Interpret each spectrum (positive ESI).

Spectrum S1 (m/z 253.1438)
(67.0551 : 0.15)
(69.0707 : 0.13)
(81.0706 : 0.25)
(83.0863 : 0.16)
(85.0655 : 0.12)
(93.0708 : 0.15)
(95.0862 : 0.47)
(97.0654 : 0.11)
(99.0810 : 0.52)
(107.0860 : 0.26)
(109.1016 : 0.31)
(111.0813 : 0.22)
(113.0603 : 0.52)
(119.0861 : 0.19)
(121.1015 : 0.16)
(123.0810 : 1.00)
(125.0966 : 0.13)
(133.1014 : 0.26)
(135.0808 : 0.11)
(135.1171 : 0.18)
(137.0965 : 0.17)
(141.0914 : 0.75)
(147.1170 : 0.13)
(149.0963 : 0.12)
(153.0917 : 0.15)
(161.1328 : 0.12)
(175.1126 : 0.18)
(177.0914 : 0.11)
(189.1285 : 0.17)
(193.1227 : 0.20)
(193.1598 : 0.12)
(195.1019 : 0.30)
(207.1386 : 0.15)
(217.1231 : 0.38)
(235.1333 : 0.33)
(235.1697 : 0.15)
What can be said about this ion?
Assigned ions: 217.1231 C14H17O2+, 141.0914 C8H13O2+, 123.0810 C8H11O+, 113.0603 C6H9O2+, 99.0810 C6H11O+, 95.0862 C7H11+. Ion C14H21O4+, likely [M+H]+ of C14H20O4; structure open. (p = 0.83). Retention time: 832 s.

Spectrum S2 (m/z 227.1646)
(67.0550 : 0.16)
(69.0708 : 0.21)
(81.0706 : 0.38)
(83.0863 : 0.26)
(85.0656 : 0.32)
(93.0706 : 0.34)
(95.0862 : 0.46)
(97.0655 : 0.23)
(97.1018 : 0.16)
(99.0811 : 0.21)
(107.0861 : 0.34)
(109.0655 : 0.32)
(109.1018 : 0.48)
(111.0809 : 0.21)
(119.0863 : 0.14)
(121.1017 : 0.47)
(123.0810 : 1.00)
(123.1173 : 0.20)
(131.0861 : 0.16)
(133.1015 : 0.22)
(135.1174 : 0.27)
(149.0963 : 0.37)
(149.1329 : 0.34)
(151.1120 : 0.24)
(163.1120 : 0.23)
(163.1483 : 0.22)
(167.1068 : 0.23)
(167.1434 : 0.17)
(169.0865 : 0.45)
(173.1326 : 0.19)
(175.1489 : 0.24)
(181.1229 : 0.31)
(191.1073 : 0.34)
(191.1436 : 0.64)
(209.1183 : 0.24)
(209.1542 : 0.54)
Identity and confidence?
Fragments: 209.1542 C13H21O2+, 191.1436 C13H19O+, 123.0810 C8H11O+, 121.1017 C9H13+, 109.1018 C8H13+, 95.0862 C7H11+. Ion C13H23O3+, likely [M+H]+ of C13H22O3; structure open. (p = 0.84). Retention time: 833 s.

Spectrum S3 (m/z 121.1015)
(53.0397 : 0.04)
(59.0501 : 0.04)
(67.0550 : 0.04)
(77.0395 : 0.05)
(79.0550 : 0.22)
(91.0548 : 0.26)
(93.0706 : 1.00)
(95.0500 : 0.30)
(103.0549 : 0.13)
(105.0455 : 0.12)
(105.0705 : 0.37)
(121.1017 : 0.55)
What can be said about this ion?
Fragments: 105.0705 C8H9+, 93.0706 C7H9+, 91.0548 C7H7+, 79.0550 C6H7+. Ion formula C9H13+; adduct and structure open. (p = 1.00). Retention time: 834 s.
Possible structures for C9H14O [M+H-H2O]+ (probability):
- 2-methylocta-3,5,7-trien-2-ol, C=CC=CC=CC(C)(C)O, p=13%
- nona-3,5,7-trien-2-ol, CC=CC=CC=CC(C)O, p=9%
- 2,6-dimethylhept-5-en-3-yn-2-ol, CC(C)=CC#CC(C)(C)O, p=4%
- something else, p=74%

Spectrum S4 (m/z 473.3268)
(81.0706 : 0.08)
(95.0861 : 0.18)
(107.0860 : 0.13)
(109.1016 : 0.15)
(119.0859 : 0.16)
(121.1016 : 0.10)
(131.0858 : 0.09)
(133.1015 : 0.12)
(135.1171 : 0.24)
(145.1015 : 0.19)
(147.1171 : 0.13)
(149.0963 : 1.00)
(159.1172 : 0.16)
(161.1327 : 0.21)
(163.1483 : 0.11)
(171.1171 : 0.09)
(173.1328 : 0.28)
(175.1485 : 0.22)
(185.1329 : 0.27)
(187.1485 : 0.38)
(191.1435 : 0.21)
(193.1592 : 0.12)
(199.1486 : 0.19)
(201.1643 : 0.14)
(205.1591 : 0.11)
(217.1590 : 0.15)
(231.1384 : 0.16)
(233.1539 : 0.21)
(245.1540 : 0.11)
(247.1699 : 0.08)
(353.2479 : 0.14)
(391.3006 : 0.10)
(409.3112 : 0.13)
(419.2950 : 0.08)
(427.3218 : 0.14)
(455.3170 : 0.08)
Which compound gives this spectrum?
Peaks explained: 187.1485 C14H19+, 173.1328 C13H17+, 149.0963 C10H13O+. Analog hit: a known compound | C=C(C)C1CCC2(C(=O)O)CCC3(C)C(CCC4C5(C)CCC(=O)C(C)(C)C5C(O)CC43C)C12 | [M+H]+ | delta +1.9793 | +O -CH2. Ion C29H45O5+, neutral C29H44O5. The link is tentative. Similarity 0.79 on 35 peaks. Retention time: 833 s.

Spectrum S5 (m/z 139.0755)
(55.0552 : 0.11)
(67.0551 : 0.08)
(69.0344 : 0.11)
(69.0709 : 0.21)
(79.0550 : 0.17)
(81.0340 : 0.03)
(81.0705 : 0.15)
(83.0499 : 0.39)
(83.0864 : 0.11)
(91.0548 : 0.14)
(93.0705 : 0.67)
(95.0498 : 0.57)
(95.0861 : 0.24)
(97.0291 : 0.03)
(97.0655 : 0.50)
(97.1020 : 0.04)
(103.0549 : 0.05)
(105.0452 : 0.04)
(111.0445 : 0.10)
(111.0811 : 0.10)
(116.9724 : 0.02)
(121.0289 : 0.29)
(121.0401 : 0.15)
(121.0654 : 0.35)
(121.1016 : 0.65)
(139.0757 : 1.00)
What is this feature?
Fragment formulas: 97.0655 C6H9O+, 95.0498 C6H7O+, 93.0705 C7H9+. Ion C8H11O2+, likely [M+H]+ of C8H10O2; structure open. (p = 0.96). Retention time: 834 s.

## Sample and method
Organism or sample type: Mus musculus
Instrument: Q-Exactive
Preparation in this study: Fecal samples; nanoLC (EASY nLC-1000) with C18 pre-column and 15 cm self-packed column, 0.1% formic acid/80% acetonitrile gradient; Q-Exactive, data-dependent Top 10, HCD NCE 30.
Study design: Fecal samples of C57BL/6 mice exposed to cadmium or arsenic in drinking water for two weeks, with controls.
This injection: material: feces; time: 2 weeks exposure; medium: drinking water; strain: C57BL/6; method: nanoLC Q-Exactive positive DDA
Title: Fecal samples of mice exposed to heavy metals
